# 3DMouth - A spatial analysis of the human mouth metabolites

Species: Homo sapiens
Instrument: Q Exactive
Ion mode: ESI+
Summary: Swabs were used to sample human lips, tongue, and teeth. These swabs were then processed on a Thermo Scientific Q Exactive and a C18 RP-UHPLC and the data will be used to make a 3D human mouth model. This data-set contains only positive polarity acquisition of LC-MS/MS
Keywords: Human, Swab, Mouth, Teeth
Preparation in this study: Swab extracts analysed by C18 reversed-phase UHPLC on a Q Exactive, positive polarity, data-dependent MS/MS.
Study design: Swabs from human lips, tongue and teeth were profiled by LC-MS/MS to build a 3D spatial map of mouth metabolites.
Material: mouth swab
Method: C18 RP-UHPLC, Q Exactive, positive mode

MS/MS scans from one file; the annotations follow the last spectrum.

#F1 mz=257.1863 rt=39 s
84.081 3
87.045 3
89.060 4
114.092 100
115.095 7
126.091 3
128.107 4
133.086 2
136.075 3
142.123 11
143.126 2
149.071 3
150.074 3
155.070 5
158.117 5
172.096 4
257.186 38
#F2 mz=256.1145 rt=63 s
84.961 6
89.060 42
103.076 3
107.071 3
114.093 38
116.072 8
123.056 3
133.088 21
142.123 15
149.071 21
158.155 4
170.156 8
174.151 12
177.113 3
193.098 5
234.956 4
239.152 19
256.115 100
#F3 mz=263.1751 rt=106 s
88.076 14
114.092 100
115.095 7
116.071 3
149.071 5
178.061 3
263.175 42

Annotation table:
F1 (257.1863): Ion C13H25N2O3+, likely [M+H]+ of C13H24N2O3; structure open.
F2 (256.1145): Composition C10H19NNaO5+; not identified further. This ion alone may not settle the call.
F3 (263.1751): Ion C15H23N2O2+, likely [M+H]+ of C15H22N2O2; structure open.
Possible structures for C15H22N2O2 [M+H]+ (probability): 0.13 N-(2,6-dimethylphenyl)-2-morpholin-4-ylpropanamide, Cc1cccc(C)c1NC(=O)C(C)N1CCOCC1; 0.87 not listed
